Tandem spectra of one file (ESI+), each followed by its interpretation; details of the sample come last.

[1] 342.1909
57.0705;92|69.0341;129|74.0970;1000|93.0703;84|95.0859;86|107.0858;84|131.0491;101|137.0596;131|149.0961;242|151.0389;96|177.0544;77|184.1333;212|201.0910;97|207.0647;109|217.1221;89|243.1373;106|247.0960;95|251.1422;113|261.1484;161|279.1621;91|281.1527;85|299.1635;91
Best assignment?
The ion is C17H28NO6+. (p = 0.97). Retention 4.2 min.
Peak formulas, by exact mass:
  m/z 261.1484 C16H21O3+
  m/z 217.1221 C14H17O2+
  m/z 184.1333 C10H18NO2+
  m/z 177.0544 C10H9O3+
  m/z 151.0389 C8H7O3+
  m/z 137.0596 C8H9O2+
  m/z 131.0491 C9H7O+
  m/z 107.0858 C8H11+
  m/z 95.0859 C7H11+
  m/z 93.0703 C7H9+
  m/z 69.0341 C4H5O+
  m/z 57.0705 C4H9+

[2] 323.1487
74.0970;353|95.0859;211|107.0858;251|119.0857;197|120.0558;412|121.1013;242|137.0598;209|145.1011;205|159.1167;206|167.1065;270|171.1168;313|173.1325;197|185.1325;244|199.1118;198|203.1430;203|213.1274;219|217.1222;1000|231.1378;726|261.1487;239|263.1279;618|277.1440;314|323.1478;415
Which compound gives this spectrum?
C17H23O6+; most likely C17H22O6 as [M+H]+. No structure assigned. (p = 0.94). Retention 4.2 min.
Peak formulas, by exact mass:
  m/z 323.1478 precursor
  m/z 277.1440 C16H21O4+
  m/z 263.1279 C15H19O4+
  m/z 261.1487 C16H21O3+
  m/z 231.1378 C15H19O2+
  m/z 217.1222 C14H17O2+
  m/z 213.1274 C15H17O+
  m/z 203.1430 C14H19O+
  m/z 199.1118 C14H15O+
  m/z 185.1325 C14H17+
  m/z 173.1325 C13H17+
  m/z 171.1168 C13H15+
  m/z 167.1065 C10H15O2+
  m/z 137.0598 C8H9O2+
  m/z 119.0857 C9H11+
  m/z 107.0858 C8H11+
  m/z 95.0859 C7H11+

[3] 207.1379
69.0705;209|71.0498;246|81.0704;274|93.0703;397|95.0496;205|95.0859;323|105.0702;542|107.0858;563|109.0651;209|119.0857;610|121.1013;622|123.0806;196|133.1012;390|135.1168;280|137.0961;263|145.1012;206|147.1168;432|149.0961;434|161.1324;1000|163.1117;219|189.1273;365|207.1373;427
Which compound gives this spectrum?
The ion is C13H19O2+. (p = 1.00). Retention 4.2 min.
Peak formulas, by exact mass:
  m/z 207.1373 precursor
  m/z 189.1273 C13H17O+
  m/z 163.1117 C11H15O+
  m/z 161.1324 C12H17+
  m/z 147.1168 C11H15+
  m/z 137.0961 C9H13O+
  m/z 135.1168 C10H15+
  m/z 119.0857 C9H11+
  m/z 109.0651 C7H9O+
  m/z 107.0858 C8H11+
  m/z 105.0702 C8H9+
  m/z 95.0859 C7H11+
  m/z 95.0496 C6H7O+
  m/z 93.0703 C7H9+
  m/z 81.0704 C6H9+
  m/z 71.0498 C4H7O+
  m/z 69.0705 C5H9+

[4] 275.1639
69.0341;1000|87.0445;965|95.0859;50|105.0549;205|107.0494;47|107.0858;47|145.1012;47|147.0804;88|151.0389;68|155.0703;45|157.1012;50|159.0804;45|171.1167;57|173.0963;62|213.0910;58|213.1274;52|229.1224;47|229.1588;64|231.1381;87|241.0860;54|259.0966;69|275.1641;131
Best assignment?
The ion is C17H23O3+. (p = 0.97). Retention 4.2 min.
Peak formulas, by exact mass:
  m/z 275.1641 precursor
  m/z 231.1381 C15H19O2+
  m/z 229.1588 C16H21O+
  m/z 229.1224 C15H17O2+
  m/z 213.1274 C15H17O+
  m/z 213.0910 C14H13O2+
  m/z 173.0963 C12H13O+
  m/z 171.1167 C13H15+
  m/z 159.0804 C11H11O+
  m/z 157.1012 C12H13+
  m/z 155.0703 C8H11O3+
  m/z 151.0389 C8H7O3+
  m/z 107.0858 C8H11+
  m/z 107.0494 C7H7O+
  m/z 105.0549 C4H9O3+
  m/z 95.0859 C7H11+
  m/z 87.0445 C4H7O2+
  m/z 69.0341 C4H5O+

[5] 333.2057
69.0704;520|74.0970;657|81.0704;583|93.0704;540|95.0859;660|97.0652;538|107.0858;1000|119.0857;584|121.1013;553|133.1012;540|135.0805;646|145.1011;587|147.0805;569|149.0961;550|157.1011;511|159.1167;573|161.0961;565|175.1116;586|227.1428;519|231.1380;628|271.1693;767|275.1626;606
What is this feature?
The ion is C20H29O4+. (p = 1.00). Retention 4.2 min.
Peak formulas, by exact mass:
  m/z 271.1693 C18H23O2+
  m/z 231.1380 C15H19O2+
  m/z 227.1428 C16H19O+
  m/z 175.1116 C12H15O+
  m/z 161.0961 C11H13O+
  m/z 157.1011 C12H13+
  m/z 119.0857 C9H11+
  m/z 107.0858 C8H11+
  m/z 97.0652 C6H9O+
  m/z 95.0859 C7H11+
  m/z 93.0704 C7H9+
  m/z 81.0704 C6H9+
  m/z 69.0704 C5H9+

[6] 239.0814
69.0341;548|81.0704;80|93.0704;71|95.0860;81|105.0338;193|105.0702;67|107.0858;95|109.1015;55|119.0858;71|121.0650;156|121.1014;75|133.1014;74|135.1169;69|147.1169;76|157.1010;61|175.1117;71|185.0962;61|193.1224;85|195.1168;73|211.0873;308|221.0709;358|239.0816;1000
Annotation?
Best ion formula, uncertain: C14H11N2O2+. (p = 0.57). Retention 4.2 min.
Peak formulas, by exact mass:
  m/z 239.0816 precursor
  m/z 221.0709 C14H9N2O+
  m/z 211.0873 C13H11N2O+
  m/z 105.0338 C7H5O+
  m/z 69.0341 C4H5O+

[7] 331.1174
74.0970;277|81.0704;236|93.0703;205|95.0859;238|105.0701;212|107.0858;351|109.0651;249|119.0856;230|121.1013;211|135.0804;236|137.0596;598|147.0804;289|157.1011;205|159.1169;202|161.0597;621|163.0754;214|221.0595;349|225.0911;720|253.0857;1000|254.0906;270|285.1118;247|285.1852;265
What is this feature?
C18H19O6+; most likely C18H18O6 as [M+H]+. No structure assigned. (p = 0.93). Retention 4.2 min.
Peak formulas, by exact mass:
  m/z 285.1118 C17H17O4+
  m/z 253.0857 C16H13O3+
  m/z 225.0911 C15H13O2+
  m/z 221.0595 C15H9O2+
  m/z 163.0754 C10H11O2+
  m/z 161.0597 C10H9O2+
  m/z 157.1011 C12H13+
  m/z 137.0596 C8H9O2+
  m/z 119.0856 C9H11+
  m/z 109.0651 C7H9O+
  m/z 107.0858 C8H11+
  m/z 105.0701 C8H9+
  m/z 95.0859 C7H11+
  m/z 93.0703 C7H9+
  m/z 81.0704 C6H9+
Ranked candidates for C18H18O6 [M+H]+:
  Ficusal, COc1cc(C2Oc3c(OC)cc(C=O)cc3C2CO)ccc1O, p=15%
  3,4-bis(4-hydroxy-3-methoxyphenyl)oxolan-2-one, COc1cc(C2COC(=O)C2c2ccc(O)c(OC)c2)ccc1O, p=6%
  other, p=79%

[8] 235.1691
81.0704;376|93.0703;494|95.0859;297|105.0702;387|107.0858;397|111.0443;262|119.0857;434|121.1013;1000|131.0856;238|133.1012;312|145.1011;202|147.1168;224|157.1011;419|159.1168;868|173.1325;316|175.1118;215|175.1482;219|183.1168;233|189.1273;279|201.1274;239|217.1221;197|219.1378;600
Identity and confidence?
The ion is C15H23O2+. (p = 1.00). Retention 4.3 min.
Peak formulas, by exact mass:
  m/z 219.1378 C14H19O2+
  m/z 201.1274 C14H17O+
  m/z 189.1273 C13H17O+
  m/z 183.1168 C14H15+
  m/z 175.1482 C13H19+
  m/z 175.1118 C12H15O+
  m/z 173.1325 C13H17+
  m/z 157.1011 C12H13+
  m/z 147.1168 C11H15+
  m/z 119.0857 C9H11+
  m/z 111.0443 C6H7O2+
  m/z 107.0858 C8H11+
  m/z 105.0702 C8H9+
  m/z 95.0859 C7H11+
  m/z 93.0703 C7H9+
  m/z 81.0704 C6H9+

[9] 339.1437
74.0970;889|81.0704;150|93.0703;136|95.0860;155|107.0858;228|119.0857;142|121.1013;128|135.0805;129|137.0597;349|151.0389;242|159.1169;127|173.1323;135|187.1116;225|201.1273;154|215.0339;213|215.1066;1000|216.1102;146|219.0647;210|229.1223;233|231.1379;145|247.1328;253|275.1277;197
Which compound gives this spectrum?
C17H23O7+; most likely C17H22O7 as [M+H]+. No structure assigned. (p = 0.91). Retention 4.3 min.
Peak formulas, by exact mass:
  m/z 275.1277 C16H19O4+
  m/z 247.1328 C15H19O3+
  m/z 231.1379 C15H19O2+
  m/z 229.1223 C15H17O2+
  m/z 215.1066 C14H15O2+
  m/z 201.1273 C14H17O+
  m/z 187.1116 C13H15O+
  m/z 173.1323 C13H17+
  m/z 151.0389 C8H7O3+
  m/z 137.0597 C8H9O2+
  m/z 119.0857 C9H11+
  m/z 107.0858 C8H11+
  m/z 95.0860 C7H11+
  m/z 93.0703 C7H9+
  m/z 81.0704 C6H9+

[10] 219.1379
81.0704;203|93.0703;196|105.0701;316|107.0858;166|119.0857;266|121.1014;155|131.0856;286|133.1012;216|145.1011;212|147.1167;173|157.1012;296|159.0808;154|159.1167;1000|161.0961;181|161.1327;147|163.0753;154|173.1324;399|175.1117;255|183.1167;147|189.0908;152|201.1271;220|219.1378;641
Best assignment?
The ion is C14H19O2+. (p = 1.00) May be an in-source fragment of scan 8. Retention 4.3 min.
Peak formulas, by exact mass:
  m/z 219.1378 precursor
  m/z 201.1271 C14H17O+
  m/z 189.0908 C12H13O2+
  m/z 183.1167 C14H15+
  m/z 175.1117 C12H15O+
  m/z 173.1324 C13H17+
  m/z 163.0753 C10H11O2+
  m/z 161.1327 C12H17+
  m/z 161.0961 C11H13O+
  m/z 159.0808 C11H11O+
  m/z 157.1012 C12H13+
  m/z 147.1167 C11H15+
  m/z 119.0857 C9H11+
  m/z 107.0858 C8H11+
  m/z 105.0701 C8H9+
  m/z 93.0703 C7H9+
  m/z 81.0704 C6H9+

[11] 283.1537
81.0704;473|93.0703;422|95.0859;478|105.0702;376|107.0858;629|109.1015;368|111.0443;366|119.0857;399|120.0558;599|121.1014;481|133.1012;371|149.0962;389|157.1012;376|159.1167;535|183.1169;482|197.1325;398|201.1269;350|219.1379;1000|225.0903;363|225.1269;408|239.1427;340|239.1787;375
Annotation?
C15H23O5+; most likely C15H22O5 as [M+H]+. No structure assigned. (p = 0.96). Retention 4.3 min.
Peak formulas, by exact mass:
  m/z 219.1379 C14H19O2+
  m/z 201.1269 C14H17O+
  m/z 183.1169 C14H15+
  m/z 157.1012 C12H13+
  m/z 119.0857 C9H11+
  m/z 111.0443 C6H7O2+
  m/z 109.1015 C8H13+
  m/z 107.0858 C8H11+
  m/z 105.0702 C8H9+
  m/z 95.0859 C7H11+
  m/z 93.0703 C7H9+
  m/z 81.0704 C6H9+
Ranked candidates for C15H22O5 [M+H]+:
  CC1C2(O)CC34CC(=O)OC3(CC(O)C4C)C1(C)CO2, p=4%
  CC(C=CC1(O)C2(C)COC1(C)CC(O)C2)=CC(=O)O, p=4%
  Arecoic acid C, C=C1C(O)CC2C(C)(C(=O)O)CCCC2(C)C1C(=O)O, p=3%
  other, p=89%

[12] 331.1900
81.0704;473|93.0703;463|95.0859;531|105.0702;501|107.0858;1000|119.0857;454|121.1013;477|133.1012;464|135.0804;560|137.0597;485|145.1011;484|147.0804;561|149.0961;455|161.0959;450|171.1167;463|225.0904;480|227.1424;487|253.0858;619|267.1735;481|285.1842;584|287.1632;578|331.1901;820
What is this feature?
The ion is C20H27O4+. (p = 0.99). Retention 4.3 min.
Peak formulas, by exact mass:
  m/z 331.1901 precursor
  m/z 171.1167 C13H15+
  m/z 161.0959 C11H13O+
  m/z 137.0597 C8H9O2+
  m/z 119.0857 C9H11+
  m/z 107.0858 C8H11+
  m/z 105.0702 C8H9+
  m/z 95.0859 C7H11+
  m/z 93.0703 C7H9+
  m/z 81.0704 C6H9+

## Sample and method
Source given for the study: environmental samples
Acquired on: Q Exactive HF
Preparation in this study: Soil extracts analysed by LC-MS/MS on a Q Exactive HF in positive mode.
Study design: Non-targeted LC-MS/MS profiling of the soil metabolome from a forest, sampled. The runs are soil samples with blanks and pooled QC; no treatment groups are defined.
Setting: forest
Method: positive mode LC-MS/MS, Q Exactive HF
Material: forest soil
Title: Tuebingen Forest Soil Meta-Metabolome
MassIVE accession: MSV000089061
